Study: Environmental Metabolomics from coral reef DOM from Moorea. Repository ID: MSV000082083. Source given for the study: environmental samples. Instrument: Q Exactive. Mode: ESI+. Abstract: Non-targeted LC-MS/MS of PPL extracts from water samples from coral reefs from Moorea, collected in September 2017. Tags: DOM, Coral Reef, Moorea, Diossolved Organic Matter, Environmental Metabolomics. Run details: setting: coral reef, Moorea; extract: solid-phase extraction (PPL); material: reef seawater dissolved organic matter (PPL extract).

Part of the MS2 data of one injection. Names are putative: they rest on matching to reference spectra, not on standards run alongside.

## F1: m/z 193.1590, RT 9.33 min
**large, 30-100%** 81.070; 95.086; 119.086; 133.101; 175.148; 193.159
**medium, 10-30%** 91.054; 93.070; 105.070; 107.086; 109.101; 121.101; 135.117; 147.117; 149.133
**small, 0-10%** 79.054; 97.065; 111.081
The ion is C13H21O+.
Peaks: 79.054 C6H7+ (C7H14O lost); 81.070 C6H9+ (C7H12O lost); 91.054 C7H7+ (C6H14O lost); 93.070 C7H9+ (C6H12O lost); 95.086 C7H11+ (C6H10O lost); 97.065 C6H9O+ (C7H12 lost); 105.070 C8H9+ (C5H12O lost); 107.086 C8H11+ (C5H10O lost); 109.101 C8H13+ (C5H8O lost); 111.081 C7H11O+ (C6H10 lost); 119.086 C9H11+ (C4H10O lost); 121.101 C9H13+ (C4H8O lost); 133.101 C10H13+ (C3H8O lost); 135.117 C10H15+ (C3H6O lost); 147.117 C11H15+ (C2H6O lost); 149.133 C11H17+ (C2H4O lost); 175.148 C13H19+ (H2O lost); 193.159 precursor

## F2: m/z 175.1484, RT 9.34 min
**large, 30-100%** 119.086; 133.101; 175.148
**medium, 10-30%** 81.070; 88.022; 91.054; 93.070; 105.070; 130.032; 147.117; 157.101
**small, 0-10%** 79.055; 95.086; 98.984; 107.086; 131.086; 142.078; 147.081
The ion is C13H19+.
Peaks: 79.055 C6H7+ (C7H12 lost); 81.070 C6H9+ (C7H10 lost); 91.054 C7H7+ (C6H12 lost); 93.070 C7H9+ (C6H10 lost); 95.086 C7H11+ (C6H8 lost); 105.070 C8H9+ (C5H10 lost); 107.086 C8H11+ (C5H8 lost); 119.086 C9H11+ (C4H8 lost); 131.086 C10H11+ (C3H8 lost); 133.101 C10H13+ (C3H6 lost); 147.117 C11H15+ (C2H4 lost); 175.148 precursor
Chance of each structure for C13H20O [M+H-H2O]+: 2,5,5-trimethyl-1,3,6,7-tetrahydronaphthalen-2-ol, CC1(O)CC=C2C(=CCCC2(C)C)C1 12%; CC1=CC2=CC(O)CC(C)(C)C2CC1 (in silico) 3%; other 85%

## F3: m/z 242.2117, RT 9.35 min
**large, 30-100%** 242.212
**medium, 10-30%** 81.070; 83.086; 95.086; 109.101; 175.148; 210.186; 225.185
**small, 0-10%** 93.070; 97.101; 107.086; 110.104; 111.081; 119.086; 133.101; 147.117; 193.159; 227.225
The ion is C14H28NO2+.
Peaks: 81.070 C6H9+ (C8H19NO2 lost); 83.086 C6H11+ (C8H17NO2 lost); 93.070 C7H9+ (C7H19NO2 lost); 95.086 C7H11+ (C7H17NO2 lost); 97.101 C7H13+ (C7H15NO2 lost); 107.086 C8H11+ (C6H17NO2 lost); 109.101 C8H13+ (C6H15NO2 lost); 111.081 C7H11O+ (C7H17NO lost); 119.086 C9H11+ (C5H17NO2 lost); 133.101 C10H13+ (C4H15NO2 lost); 147.117 C11H15+ (C3H13NO2 lost); 175.148 C13H19+ (CH9NO2 lost); 193.159 C13H21O+ (CH7NO lost); 210.186 C13H24NO+ (CH4O lost); 225.185 C14H25O2+ (NH3 lost); 242.212 precursor

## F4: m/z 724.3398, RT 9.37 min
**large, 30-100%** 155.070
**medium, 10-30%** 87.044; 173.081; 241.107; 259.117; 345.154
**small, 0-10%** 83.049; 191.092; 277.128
Ion C32H54NO17+, likely [M+NH4]+ of C32H50O17; structure open. Likely class: Carboxylic acids and derivatives.
Peaks: 83.049 C5H7O+; 87.044 C4H7O2+; 155.070 C8H11O3+; 173.081 C8H13O4+; 191.092 C8H15O5+; 241.107 C12H17O5+; 259.117 C12H19O6+; 345.154 C16H25O8+
Chance of each structure for C32H50O17 [M+NH4]+: CC(O)CC(=O)OC(C)CC(=O)OC(C)CC(=O)OC(C)CC(=O)OC(C)CC(=O)OC(C)CC(=O)OC(C)CC(=O)OC(C)CC(=O)O (in silico) 24%; other 76%

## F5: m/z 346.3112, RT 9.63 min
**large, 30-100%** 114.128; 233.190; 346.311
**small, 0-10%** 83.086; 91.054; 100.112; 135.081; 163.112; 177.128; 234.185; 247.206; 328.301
Ion C23H40NO+, likely [M+H]+ of C23H39NO; structure open.
Peaks: 100.112 C6H14N+; 114.128 C7H16N+; 135.081 C9H11O+; 163.112 C11H15O+ (C12H25N lost); 177.128 C12H17O+ (C11H23N lost); 233.190 C16H25O+ (C7H15N lost); 234.185 C15H24NO+ (C8H16 lost); 247.206 C17H27O+ (C6H13N lost); 346.311 precursor

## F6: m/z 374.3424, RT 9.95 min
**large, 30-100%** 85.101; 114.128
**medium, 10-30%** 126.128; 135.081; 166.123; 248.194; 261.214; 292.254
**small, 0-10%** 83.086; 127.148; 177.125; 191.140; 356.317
Ion C25H44NO+, likely [M+H]+ of C25H43NO; structure open.
Peaks: 83.086 C6H11+; 85.101 C6H13+; 114.128 C7H16N+; 126.128 C8H16N+; 127.148 C9H19+; 135.081 C9H11O+; 166.123 C10H16NO+

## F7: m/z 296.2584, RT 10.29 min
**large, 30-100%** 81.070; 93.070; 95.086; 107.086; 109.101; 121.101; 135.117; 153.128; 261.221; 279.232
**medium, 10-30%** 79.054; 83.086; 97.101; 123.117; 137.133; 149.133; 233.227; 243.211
The ion is C18H34NO2+.
Peaks: 79.054 C6H7+; 81.070 C6H9+; 83.086 C6H11+; 93.070 C7H9+; 95.086 C7H11+; 97.101 C7H13+ (C11H21NO2 lost); 107.086 C8H11+ (C10H23NO2 lost); 109.101 C8H13+ (C10H21NO2 lost); 121.101 C9H13+ (C9H21NO2 lost); 123.117 C9H15+ (C9H19NO2 lost); 135.117 C10H15+ (C8H19NO2 lost); 137.133 C10H17+ (C8H17NO2 lost); 149.133 C11H17+ (C7H17NO2 lost); 153.128 C10H17O+ (C8H17NO lost); 233.227 C17H29+ (CH5NO2 lost); 243.211 C18H27+ (2 H2O + NH3 lost); 261.221 C18H29O+ (H2O + NH3 lost); 279.232 C18H31O2+ (NH3 lost)

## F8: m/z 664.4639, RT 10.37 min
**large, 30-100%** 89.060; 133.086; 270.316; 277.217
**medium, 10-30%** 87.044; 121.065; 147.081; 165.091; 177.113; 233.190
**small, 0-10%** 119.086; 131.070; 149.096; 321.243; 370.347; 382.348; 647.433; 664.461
The ion is C34H66NO11+.
Peaks: 87.044 C4H7O2+; 89.060 C4H9O2+; 119.086 C9H11+; 121.065 C8H9O+; 131.070 C6H11O3+; 133.086 C6H13O3+; 147.081 C10H11O+; 149.096 C10H13O+; 165.091 C10H13O2+; 177.113 C8H17O4+; 233.190 C16H25O+; 270.316 C18H40N+; 277.217 C18H29O2+; 321.243 C20H33O3+; 664.461 precursor

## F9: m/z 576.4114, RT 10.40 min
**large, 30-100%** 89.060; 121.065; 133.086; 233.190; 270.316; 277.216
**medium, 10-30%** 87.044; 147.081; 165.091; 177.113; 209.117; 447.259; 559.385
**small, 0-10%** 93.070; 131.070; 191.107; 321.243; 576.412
The ion is C30H58NO9+.
Peaks: 87.044 C4H7O2+; 89.060 C4H9O2+; 93.070 C7H9+; 121.065 C8H9O+; 131.070 C6H11O3+; 133.086 C6H13O3+; 147.081 C10H11O+; 165.091 C10H13O2+; 177.113 C8H17O4+; 191.107 C12H15O2+; 209.117 C12H17O3+; 233.190 C16H25O+; 270.316 C18H40N+; 277.216 C18H29O2+; 447.259 C22H39O9+ (C8H19N lost); 559.385 C30H55O9+ (NH3 lost); 576.412 precursor

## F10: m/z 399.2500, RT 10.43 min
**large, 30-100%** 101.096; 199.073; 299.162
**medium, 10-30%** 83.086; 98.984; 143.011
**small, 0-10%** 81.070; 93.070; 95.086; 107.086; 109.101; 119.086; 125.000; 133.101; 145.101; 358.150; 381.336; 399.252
Tentative: Tri(butoxyethyl)phosphate (C18H39O7P, [M+H]+), CCCCOCCOP(=O)(OCCOCCCC)OCCOCCCC, or a close isomer. (Organic acids and derivatives > Organic phosphoric acids and derivatives).
Peaks: 83.086 C6H11+; 98.984 H4O4P+; 101.096 C6H13O+; 125.000 C2H6O4P+; 143.011 C2H8O5P+; 199.073 C6H16O5P+; 299.162 C12H28O6P+ (C6H12O lost); 399.252 precursor

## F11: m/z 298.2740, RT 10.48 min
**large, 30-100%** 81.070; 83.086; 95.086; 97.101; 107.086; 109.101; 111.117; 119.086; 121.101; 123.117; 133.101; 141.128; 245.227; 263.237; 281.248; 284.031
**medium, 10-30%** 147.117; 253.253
The ion is C18H36NO2+. Likely class: Fatty Acyls.
Peaks: 81.070 C6H9+; 83.086 C6H11+; 95.086 C7H11+; 97.101 C7H13+; 107.086 C8H11+ (C10H25NO2 lost); 109.101 C8H13+ (C10H23NO2 lost); 111.117 C8H15+ (C10H21NO2 lost); 119.086 C9H11+ (C9H25NO2 lost); 121.101 C9H13+ (C9H23NO2 lost); 123.117 C9H15+ (C9H21NO2 lost); 133.101 C10H13+ (C8H23NO2 lost); 141.128 C9H17O+ (C9H19NO lost); 147.117 C11H15+ (C7H21NO2 lost); 245.227 C18H29+ (2 H2O + NH3 lost); 253.253 C17H33O+ (CH3NO lost); 263.237 C18H31O+ (H2O + NH3 lost); 281.248 C18H33O2+ (NH3 lost)

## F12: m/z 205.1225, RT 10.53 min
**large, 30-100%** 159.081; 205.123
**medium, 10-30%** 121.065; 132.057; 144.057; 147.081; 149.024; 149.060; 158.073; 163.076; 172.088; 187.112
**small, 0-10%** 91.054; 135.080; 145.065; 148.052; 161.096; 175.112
The ion is C13H17O2+.
Peaks: 91.054 C7H7+ (C6H10O2 lost); 121.065 C8H9O+ (C5H8O lost); 132.057 C9H8O+•; 135.080 C9H11O+ (C4H6O lost); 144.057 C10H8O+•; 145.065 C10H9O+ (C3H8O lost); 147.081 C10H11O+ (C3H6O lost); 148.052 C9H8O2+•; 149.060 C9H9O2+ (C4H8 lost); 158.073 C11H10O+•; 159.081 C11H11O+ (C2H6O lost); 161.096 C11H13O+ (C2H4O lost); 163.076 C10H11O2+ (C3H6 lost); 172.088 C12H12O+•; 175.112 C12H15O+ (CH2O lost); 187.112 C13H15O+ (H2O lost); 205.123 precursor

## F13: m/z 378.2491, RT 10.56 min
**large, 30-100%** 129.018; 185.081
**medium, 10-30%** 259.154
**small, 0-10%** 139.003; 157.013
Neutral formula C18H32O7 ([M+NH4]+); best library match Tributyl citrate, SMILES CCCCOC(=O)CC(O)(CC(=O)OCCCC)C(=O)OCCCC.
Peaks: 129.018 C5H5O4+; 157.013 C6H5O5+; 185.081 C9H13O4+ (C9H23NO3 lost); 259.154 C13H23O5+ (C5H13NO2 lost)

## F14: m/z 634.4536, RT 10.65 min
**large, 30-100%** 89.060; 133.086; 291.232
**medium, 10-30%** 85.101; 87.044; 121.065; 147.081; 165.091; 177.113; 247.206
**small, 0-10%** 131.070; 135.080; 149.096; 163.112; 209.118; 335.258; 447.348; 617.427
[M+NH4]+ of Nonoxynol-9 (C33H60O10); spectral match. C(COCCOCCOCCOCCOc1ccc(CCCCCCCCC)cc1)OCCOCCOCCOCCO.
Peaks: 85.101 C6H13+ (*CCCCCC); 87.044 C4H7O2+; 89.060 C4H9O2+ (*CCOCCO); 121.065 C8H9O+; 131.070 C6H11O3+; 133.086 C6H13O3+ (*CCOCCOCCO); 135.080 C9H11O+; 147.081 C10H11O+; 149.096 C10H13O+; 163.112 C11H15O+; 165.091 C10H13O2+; 177.113 C8H17O4+ (*CCOCCOCCOCCO); 209.118 C12H17O3+; 247.206 C17H27O+ (*CCOc1ccc(CCCCCCCCC)cc1); 291.232 C19H31O2+ (*CCOCCOc1ccc(CCCCCCCCC)cc1); 335.258 C21H35O3+ (*CCOCCOCCOc1ccc(CCCCCCCCC)cc1); 617.427 C33H61O10+ (NH3 lost)

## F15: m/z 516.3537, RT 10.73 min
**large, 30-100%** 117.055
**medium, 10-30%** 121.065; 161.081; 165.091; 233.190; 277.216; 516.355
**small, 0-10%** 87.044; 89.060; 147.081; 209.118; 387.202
Ion C27H50NO8+, likely [M+NH4]+ of C27H46O8; structure open. Likely class: Benzene and substituted derivatives.
Peaks: 87.044 C4H7O2+; 117.055 C5H9O3+; 121.065 C8H9O+; 147.081 C10H11O+; 161.081 C7H13O4+; 165.091 C10H13O2+; 209.118 C12H17O3+; 233.190 C16H25O+; 277.216 C18H29O2+; 387.202 C19H31O8+ (C8H19N lost); 516.355 precursor
Chance of each structure for C27H46O8 [M+NH4]+: COC(=O)COCCOCCOCCOCCOCCOc1ccc(C(C)(C)CC(C)(C)C)cc1 (in silico) 23%; other 77%

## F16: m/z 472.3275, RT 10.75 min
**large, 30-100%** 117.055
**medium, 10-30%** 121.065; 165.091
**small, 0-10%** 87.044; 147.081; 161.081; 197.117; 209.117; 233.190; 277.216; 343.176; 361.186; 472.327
Ion C25H46NO7+, likely [M+NH4]+ of C25H42O7; structure open. Likely class: Benzene and substituted derivatives.
Peaks: 117.055 C5H9O3+; 121.065 C8H9O+; 147.081 C10H11O+; 161.081 C7H13O4+; 165.091 C10H13O2+; 209.117 C12H17O3+; 233.190 C16H25O+; 277.216 C18H29O2+ (C7H17NO5 lost); 343.176 C17H27O7+ (C8H19N lost); 472.327 precursor
Chance of each structure for C25H42O7 [M+NH4]+: COC(=O)COCCOCCOCCOCCOc1ccc(C(C)(C)CC(C)(C)C)cc1 (in silico) 21%; CCCCCCCCc1ccc(OCCOCCOCCOCCOCC(=O)OC)cc1 4%; other 75%

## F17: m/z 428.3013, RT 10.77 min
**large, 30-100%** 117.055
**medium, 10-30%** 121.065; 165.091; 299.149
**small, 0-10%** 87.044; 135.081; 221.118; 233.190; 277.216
Ion C23H42NO6+, likely [M+NH4]+ of C23H38O6; structure open.
Peaks: 87.044 C4H7O2+; 117.055 C5H9O3+; 121.065 C8H9O+; 165.091 C10H13O2+; 221.118 C13H17O3+; 233.190 C16H25O+ (C7H17NO5 lost); 277.216 C18H29O2+ (C5H13NO4 lost); 299.149 C15H23O6+ (C8H19N lost)
Chance of each structure for C23H38O6 [M+NH4]+: COC(=O)COCCOCCOCCOc1ccc(C(C)(C)CC(C)(C)C)cc1 (in silico) 20%; CCCCCCCCc1ccc(OCCOCCOCCOCC(=O)OC)cc1 4%; other 76%

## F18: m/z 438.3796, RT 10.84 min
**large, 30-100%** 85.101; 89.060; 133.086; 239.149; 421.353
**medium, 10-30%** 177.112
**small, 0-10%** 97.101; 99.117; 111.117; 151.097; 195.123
Ion C23H52NO6+, likely [M+NH4]+ of C23H48O6; structure open. Likely class: Organooxygen compounds.
Peaks: 85.101 C6H13+; 111.117 C8H15+; 151.097 C6H15O4+; 195.123 C8H19O5+; 239.149 C10H23O6+ (C13H29N lost); 421.353 C23H49O6+ (NH3 lost)
Chance of each structure for C23H48O6 [M+NH4]+: 2-[2-[2-[2-(2-tridecoxyethoxy)ethoxy]ethoxy]ethoxy]ethanol, CCCCCCCCCCCCCOCCOCCOCCOCCOCCO 30%; other 70%

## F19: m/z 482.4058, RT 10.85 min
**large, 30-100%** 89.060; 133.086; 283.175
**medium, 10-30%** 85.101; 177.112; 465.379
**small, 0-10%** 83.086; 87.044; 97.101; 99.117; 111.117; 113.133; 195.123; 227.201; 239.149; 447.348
Ion C25H56NO7+, likely [M+NH4]+ of C25H52O7; structure open.
Peaks: 85.101 C6H13+; 111.117 C8H15+; 227.201 C14H27O2+; 239.149 C10H23O6+; 283.175 C12H27O7+ (C13H29N lost); 465.379 C25H53O7+ (NH3 lost)
Chance of each structure for C25H52O7 [M+NH4]+: CCCCCCCCCCCCCOCCOCCOCCOCCOCCOCCO 30%; CC(C)CCCCCCCCCCOCCOCCOCCOCCOCCOCCO 9%; other 61%

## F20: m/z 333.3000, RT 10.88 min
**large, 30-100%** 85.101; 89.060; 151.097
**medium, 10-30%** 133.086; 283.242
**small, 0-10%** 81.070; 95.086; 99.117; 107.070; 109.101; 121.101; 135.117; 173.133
The ion is C19H41O4+. Likely class: Organooxygen compounds.
Peaks: 81.070 C6H9+; 85.101 C6H13+; 107.070 C4H11O3+; 151.097 C6H15O4+ (C13H26 lost)

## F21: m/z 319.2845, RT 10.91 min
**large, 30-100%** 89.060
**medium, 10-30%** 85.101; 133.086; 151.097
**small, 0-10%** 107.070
[M+H]+ of C18H38O4. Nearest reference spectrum Triethylene Glycol Monododecyl Ether, CCCCCCCCCCCCOCCOCCOCCO; the fit is partial, so an isomer is as likely. Branching and double-bond position are not determined by this spectrum.
Peaks: 85.101 C6H13+; 107.070 C4H11O3+; 151.097 C6H15O4+ (C12H24 lost)

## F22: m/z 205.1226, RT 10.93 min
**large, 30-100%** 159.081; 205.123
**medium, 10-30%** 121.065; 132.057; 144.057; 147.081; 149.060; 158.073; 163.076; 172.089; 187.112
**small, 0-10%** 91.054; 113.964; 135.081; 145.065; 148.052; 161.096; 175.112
The ion is C13H17O2+.
Peaks: 91.054 C7H7+ (C6H10O2 lost); 121.065 C8H9O+ (C5H8O lost); 132.057 C9H8O+•; 135.081 C9H11O+ (C4H6O lost); 144.057 C10H8O+•; 145.065 C10H9O+ (C3H8O lost); 147.081 C10H11O+ (C3H6O lost); 148.052 C9H8O2+•; 149.060 C9H9O2+ (C4H8 lost); 158.073 C11H10O+•; 159.081 C11H11O+ (C2H6O lost); 161.096 C11H13O+ (C2H4O lost); 163.076 C10H11O2+ (C3H6 lost); 172.089 C12H12O+•; 175.112 C12H15O+ (CH2O lost); 187.112 C13H15O+ (H2O lost); 205.123 precursor

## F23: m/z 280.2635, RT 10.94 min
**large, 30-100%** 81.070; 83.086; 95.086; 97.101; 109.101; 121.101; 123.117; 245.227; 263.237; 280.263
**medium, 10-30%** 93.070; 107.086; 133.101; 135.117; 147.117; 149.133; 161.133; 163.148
The ion is C18H34NO+. Likely class: Fatty Acyls.
Peaks: 81.070 C6H9+ (C12H25NO lost); 83.086 C6H11+ (C12H23NO lost); 93.070 C7H9+ (C11H25NO lost); 95.086 C7H11+ (C11H23NO lost); 97.101 C7H13+ (C11H21NO lost); 107.086 C8H11+ (C10H23NO lost); 109.101 C8H13+ (C10H21NO lost); 121.101 C9H13+ (C9H21NO lost); 123.117 C9H15+ (C9H19NO lost); 133.101 C10H13+ (C8H21NO lost); 135.117 C10H15+ (C8H19NO lost); 147.117 C11H15+ (C7H19NO lost); 149.133 C11H17+ (C7H17NO lost); 163.148 C12H19+ (C6H15NO lost); 245.227 C18H29+ (H2O + NH3 lost); 263.237 C18H31O+ (NH3 lost); 280.263 precursor

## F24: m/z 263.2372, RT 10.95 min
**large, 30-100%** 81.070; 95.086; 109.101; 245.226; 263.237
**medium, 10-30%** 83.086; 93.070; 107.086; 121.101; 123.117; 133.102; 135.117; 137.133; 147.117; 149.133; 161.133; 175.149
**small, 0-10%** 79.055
The ion is C18H31O+.
Peaks: 79.055 C6H7+ (C12H24O lost); 81.070 C6H9+ (C12H22O lost); 83.086 C6H11+ (C12H20O lost); 93.070 C7H9+ (C11H22O lost); 95.086 C7H11+ (C11H20O lost); 107.086 C8H11+ (C10H20O lost); 109.101 C8H13+ (C10H18O lost); 121.101 C9H13+ (C9H18O lost); 123.117 C9H15+ (C9H16O lost); 133.102 C10H13+ (C8H18O lost); 135.117 C10H15+ (C8H16O lost); 137.133 C10H17+ (C8H14O lost); 147.117 C11H15+ (C7H16O lost); 149.133 C11H17+ (C7H14O lost); 161.133 C12H17+ (C6H14O lost); 175.149 C13H19+ (C5H12O lost); 245.226 C18H29+ (H2O lost); 263.237 precursor

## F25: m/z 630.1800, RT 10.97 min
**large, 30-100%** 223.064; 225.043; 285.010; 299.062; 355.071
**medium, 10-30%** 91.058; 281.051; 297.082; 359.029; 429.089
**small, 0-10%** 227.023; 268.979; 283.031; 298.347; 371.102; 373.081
No annotation.

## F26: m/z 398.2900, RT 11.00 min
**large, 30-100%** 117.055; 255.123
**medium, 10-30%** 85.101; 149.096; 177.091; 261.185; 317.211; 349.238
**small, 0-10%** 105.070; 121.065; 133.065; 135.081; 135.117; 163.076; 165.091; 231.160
Ion C22H40NO5+, likely [M+NH4]+ of C22H36O5; structure open.
Peaks: 85.101 C6H13+; 117.055 C5H9O3+; 121.065 C8H9O+; 133.065 C9H9O+; 135.081 C9H11O+; 149.096 C10H13O+; 165.091 C10H13O2+; 177.091 C11H13O2+; 231.160 C12H23O4+ (C10H17NO lost); 255.123 C13H19O5+ (C9H21N lost); 317.211 C20H29O3+ (C2H11NO2 lost); 349.238 C21H33O4+ (CH7NO lost)

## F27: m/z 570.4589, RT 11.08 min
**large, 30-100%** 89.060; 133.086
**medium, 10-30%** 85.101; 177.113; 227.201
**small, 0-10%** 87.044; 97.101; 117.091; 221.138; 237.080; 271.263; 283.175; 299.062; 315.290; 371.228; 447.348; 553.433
Level 3: related to the [M+NH4]+ ion of Polidocanol, CCCCCCCCCCCCOCCOCCOCCOCCOCCOCCOCCOCCOCCO, with -CH2O (-30.0106 Da). That gives C29H60O9 ([M+NH4]+). The formula is firmer than the structure.
Peaks: 85.101 C6H13+; 87.044 C4H7O2+; 89.060 C4H9O2+; 97.101 C7H13+; 117.091 C6H13O2+; 133.086 C6H13O3+; 177.113 C8H17O4+; 221.138 C10H21O5+; 271.263 C17H35O2+; 283.175 C12H27O7+; 371.228 C16H35O9+ (C13H29N lost); 553.433 C29H61O9+ (NH3 lost)

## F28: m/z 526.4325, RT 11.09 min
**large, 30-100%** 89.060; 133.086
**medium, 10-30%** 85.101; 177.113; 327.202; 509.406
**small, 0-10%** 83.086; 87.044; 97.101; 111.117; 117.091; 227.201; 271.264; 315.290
Ion C27H60NO8+, likely [M+NH4]+ of C27H56O8; structure open. Likely class: Organooxygen compounds.
Peaks: 85.101 C6H13+; 97.101 C7H13+; 117.091 C6H13O2+; 227.201 C14H27O2+; 271.264 C17H35O2+; 327.202 C14H31O8+ (C13H29N lost); 509.406 C27H57O8+ (NH3 lost)
Chance of each structure for C27H56O8 [M+NH4]+: CCCCCCCCCCCCCOCCOCCOCCOCCOCCOCCOCCO 19%; CCCCCCCCCCCC(C)OCCOCCOCCOCCOCCOCCOCCO (in silico) 10%; other 71%

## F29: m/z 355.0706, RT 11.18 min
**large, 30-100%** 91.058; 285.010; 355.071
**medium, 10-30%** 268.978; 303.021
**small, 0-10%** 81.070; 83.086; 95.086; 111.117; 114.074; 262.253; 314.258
No confident match or formula.
